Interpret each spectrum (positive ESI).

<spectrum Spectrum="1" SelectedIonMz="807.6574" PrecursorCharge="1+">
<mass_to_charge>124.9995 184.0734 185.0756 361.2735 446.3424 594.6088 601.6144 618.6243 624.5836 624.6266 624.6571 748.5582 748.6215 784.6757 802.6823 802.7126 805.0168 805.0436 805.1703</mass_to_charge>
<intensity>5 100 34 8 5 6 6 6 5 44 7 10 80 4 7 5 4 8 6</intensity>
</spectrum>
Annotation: C44H92N2O8P+; most likely C44H88NO8P as [M+NH4]+. No structure assigned. Class: Glycerophospholipids. Estimated probability 1.00. Retention time: 7.9 min.
Peak formulas, by exact mass: 748.6215 C42H87NO7P+ loss of C2H5NO; 446.3424 C24H49NO4P+; 361.2735 C23H37O3+; 184.0734 C5H15NO4P+; 124.9995 C2H6O4P+

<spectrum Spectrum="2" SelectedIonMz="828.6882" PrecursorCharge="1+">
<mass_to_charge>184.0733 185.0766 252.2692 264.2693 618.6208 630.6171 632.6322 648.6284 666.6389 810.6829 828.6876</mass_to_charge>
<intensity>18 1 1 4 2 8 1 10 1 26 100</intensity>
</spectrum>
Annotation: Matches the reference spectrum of HexCer 42:1;O3: C48H93NO9, ion [M+H]+. Compound class: hexosylceramide. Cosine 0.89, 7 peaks. Retention time: 8.2 min.
Peak formulas, by exact mass: 828.6876 C48H94NO9+ precursor; 810.6829 C48H92NO8+ loss of H2O; 630.6171 C42H80NO2+ loss of C6H14O7; 264.2693 C18H34N+; 252.2692 C17H34N+; 184.0733 C9H12O4+•

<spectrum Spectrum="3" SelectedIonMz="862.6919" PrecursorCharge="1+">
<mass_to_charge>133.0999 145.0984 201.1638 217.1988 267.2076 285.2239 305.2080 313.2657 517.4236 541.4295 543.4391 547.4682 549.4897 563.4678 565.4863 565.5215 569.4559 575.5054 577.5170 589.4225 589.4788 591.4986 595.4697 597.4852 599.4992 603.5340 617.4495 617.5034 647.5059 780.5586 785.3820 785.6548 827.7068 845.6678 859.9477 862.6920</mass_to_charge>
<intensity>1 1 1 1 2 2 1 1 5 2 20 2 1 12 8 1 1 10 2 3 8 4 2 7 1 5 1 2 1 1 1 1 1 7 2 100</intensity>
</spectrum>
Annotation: Ion formula C55H92NO6+; adduct and structure open. Estimated probability 0.94. Retention time: 9.4 min.
Peak formulas, by exact mass: 862.6920 C55H92NO6+ precursor; 845.6678 C55H89O6+ loss of NH3; 647.5059 C43H67O4+; 603.5340 C39H71O4+; 591.4986 C37H67O5+; 575.5054 C37H67O4+; 569.4559 C37H61O4+; 565.5215 C36H69O4+; 563.4678 C35H63O5+; 549.4897 C35H65O4+; 543.4391 C35H59O4+; 541.4295 C38H55NO+•; 517.4236 C33H57O4+; 201.1638 C15H21+

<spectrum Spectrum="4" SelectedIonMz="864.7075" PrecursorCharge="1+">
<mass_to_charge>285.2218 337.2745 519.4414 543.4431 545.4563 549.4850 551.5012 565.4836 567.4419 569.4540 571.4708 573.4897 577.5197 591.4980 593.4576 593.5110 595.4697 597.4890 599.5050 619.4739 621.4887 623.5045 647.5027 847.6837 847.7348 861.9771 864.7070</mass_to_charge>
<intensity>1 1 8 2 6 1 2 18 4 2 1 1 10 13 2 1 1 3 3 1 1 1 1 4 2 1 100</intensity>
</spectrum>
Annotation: C55H94NO6+; most likely C55H90O6 as [M+NH4]+. No structure assigned. Class: Glycerolipids. Estimated probability 0.98. Retention time: 9.5 min.
Peak formulas, by exact mass: 864.7070 C55H94NO6+ precursor; 847.6837 C55H91O6+ loss of NH3; 647.5027 C43H67O4+; 621.4887 C41H65O4+; 619.4739 C41H63O4+; 599.5050 C39H67O4+; 597.4890 C39H65O4+; 593.4576 C39H61O4+; 591.4980 C37H67O5+; 577.5197 C37H69O4+; 573.4897 C37H65O4+; 571.4708 C37H63O4+; 567.4419 C37H59O4+; 565.4836 C35H65O5+; 545.4563 C35H61O4+; 543.4431 C35H59O4+; 519.4414 C33H59O4+; 337.2745 C21H37O3+

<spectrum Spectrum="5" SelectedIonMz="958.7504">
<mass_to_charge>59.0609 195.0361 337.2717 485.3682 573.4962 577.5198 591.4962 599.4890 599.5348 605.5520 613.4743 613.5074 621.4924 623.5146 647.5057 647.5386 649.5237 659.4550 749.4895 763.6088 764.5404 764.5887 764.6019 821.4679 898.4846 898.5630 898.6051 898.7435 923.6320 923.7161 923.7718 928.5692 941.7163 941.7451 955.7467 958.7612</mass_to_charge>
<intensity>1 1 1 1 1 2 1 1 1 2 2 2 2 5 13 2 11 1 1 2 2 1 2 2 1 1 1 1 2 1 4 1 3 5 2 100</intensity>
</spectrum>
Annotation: No annotation. Retention time: 9.5 min.

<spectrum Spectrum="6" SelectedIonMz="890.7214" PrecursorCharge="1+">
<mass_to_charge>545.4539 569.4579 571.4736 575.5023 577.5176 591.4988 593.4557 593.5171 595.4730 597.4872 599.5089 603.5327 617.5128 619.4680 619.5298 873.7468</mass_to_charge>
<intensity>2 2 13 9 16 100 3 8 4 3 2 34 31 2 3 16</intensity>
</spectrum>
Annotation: Tentative composition C57H96NO6+. Retention time: 9.5 min.
Peak formulas, by exact mass: 617.5128 C39H69O5+; 595.4730 C39H63O4+; 593.5171 C37H69O5+; 591.4988 C37H67O5+; 577.5176 C37H69O4+; 575.5023 C37H67O4+; 571.4736 C37H63O4+

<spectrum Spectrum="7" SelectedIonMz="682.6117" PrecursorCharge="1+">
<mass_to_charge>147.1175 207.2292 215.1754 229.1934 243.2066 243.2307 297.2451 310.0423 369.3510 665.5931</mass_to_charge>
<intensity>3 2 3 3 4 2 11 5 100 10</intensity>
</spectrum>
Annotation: [M+NH4]+ of CE 18:2;O, C45H76O3. Estimated probability 0.97. Retention time: 9.6 min.
Peak formulas, by exact mass: 369.3510 C27H45+; 297.2451 C21H31N+•

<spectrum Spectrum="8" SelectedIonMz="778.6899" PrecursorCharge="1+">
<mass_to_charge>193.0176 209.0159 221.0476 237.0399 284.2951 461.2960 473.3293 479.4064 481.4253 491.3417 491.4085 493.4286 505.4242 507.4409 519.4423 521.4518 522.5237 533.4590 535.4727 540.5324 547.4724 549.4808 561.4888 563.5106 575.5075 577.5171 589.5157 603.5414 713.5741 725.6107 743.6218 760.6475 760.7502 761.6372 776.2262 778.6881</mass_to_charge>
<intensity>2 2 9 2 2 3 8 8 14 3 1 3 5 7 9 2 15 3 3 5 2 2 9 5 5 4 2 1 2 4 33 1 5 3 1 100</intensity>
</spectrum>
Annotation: Formula only (level 4): ion C48H92NO6+; adduct uncertain. Retention time: 9.7 min.
Peak formulas, by exact mass: 778.6881 C48H92NO6+ precursor; 575.5075 C37H67O4+; 561.4888 C36H65O4+; 547.4724 C35H63O4+; 535.4727 C34H63O4+; 533.4590 C34H61O4+; 522.5237 C34H68NO2+; 519.4423 C33H59O4+; 507.4409 C32H59O4+; 505.4242 C32H57O4+; 493.4286 C31H57O4+; 491.4085 C31H55O4+; 481.4253 C30H57O4+; 284.2951 C18H38NO+

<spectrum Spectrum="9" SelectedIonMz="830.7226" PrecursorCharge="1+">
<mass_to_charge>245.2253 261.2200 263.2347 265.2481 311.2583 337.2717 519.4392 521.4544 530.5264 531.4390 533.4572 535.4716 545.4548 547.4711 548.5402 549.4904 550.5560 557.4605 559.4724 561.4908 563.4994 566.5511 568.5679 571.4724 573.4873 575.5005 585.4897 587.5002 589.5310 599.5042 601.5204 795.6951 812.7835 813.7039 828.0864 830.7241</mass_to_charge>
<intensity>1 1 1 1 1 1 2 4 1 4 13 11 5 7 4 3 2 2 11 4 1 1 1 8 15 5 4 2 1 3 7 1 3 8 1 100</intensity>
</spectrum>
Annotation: Ion formula C52H96NO6+; adduct and structure open. Class: Glycerolipids. Estimated probability 0.99. Retention time: 9.8 min.
Peak formulas, by exact mass: 830.7241 C52H96NO6+ precursor; 601.5204 C39H69O4+; 599.5042 C39H67O4+; 585.4897 C38H65O4+; 573.4873 C37H65O4+; 571.4724 C37H63O4+; 568.5679 C36H74NO3+; 566.5511 C36H72NO3+; 561.4908 C36H65O4+; 559.4724 C36H63O4+; 557.4605 C36H61O4+; 550.5560 C36H72NO2+; 549.4904 C35H65O4+; 548.5402 C36H70NO2+; 547.4711 C35H63O4+; 545.4548 C35H61O4+; 535.4716 C34H63O4+; 533.4572 C34H61O4+; 519.4392 C33H59O4+; 311.2583 C19H35O3+

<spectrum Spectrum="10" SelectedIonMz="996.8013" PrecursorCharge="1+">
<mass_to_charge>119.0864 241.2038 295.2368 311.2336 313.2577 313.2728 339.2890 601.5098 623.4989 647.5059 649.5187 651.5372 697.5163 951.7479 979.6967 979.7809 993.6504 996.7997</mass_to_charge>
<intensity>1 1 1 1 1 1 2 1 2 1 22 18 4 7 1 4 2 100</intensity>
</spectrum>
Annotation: Lipid: TG 62:12 (C65H102O6, [M+NH4]+). Retention time: 10.2 min.
Peak formulas, by exact mass: 996.7997 C65H106NO6+ precursor; 979.7809 C65H103O6+ loss of NH3; 951.7479 C63H99O6+ loss of C2H7N; 651.5372 C43H71O4+; 649.5187 C43H69O4+; 339.2890 C21H39O3+

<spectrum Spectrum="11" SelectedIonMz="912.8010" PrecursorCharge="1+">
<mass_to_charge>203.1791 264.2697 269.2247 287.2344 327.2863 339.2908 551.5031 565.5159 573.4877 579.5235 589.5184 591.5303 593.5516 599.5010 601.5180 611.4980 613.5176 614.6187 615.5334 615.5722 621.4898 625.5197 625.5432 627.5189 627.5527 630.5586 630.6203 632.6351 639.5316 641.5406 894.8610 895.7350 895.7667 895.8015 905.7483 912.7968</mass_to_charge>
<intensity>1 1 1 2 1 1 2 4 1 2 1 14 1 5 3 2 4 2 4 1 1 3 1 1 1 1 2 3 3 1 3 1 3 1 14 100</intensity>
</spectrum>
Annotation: The ion is best explained as C58H106NO6+. Retention time: 10.5 min.
Peak formulas, by exact mass: 912.7968 C58H106NO6+ precursor; 632.6351 C42H82NO2+; 630.6203 C42H80NO2+; 625.5432 C38H73O6+; 625.5197 C41H69O4+; 615.5722 C41H75O3+; 615.5334 C40H71O4+; 613.5176 C40H69O4+; 601.5180 C39H69O4+; 593.5516 C38H73O4+; 589.5184 C38H69O4+; 573.4877 C37H65O4+; 551.5031 C35H67O4+; 339.2908 C21H39O3+; 264.2697 C18H34N+; 203.1791 C15H23+

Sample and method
Species named by the depositors: Homo sapiens/Rattus norvegicus
This injection: method: QTOF positive mode
Dataset: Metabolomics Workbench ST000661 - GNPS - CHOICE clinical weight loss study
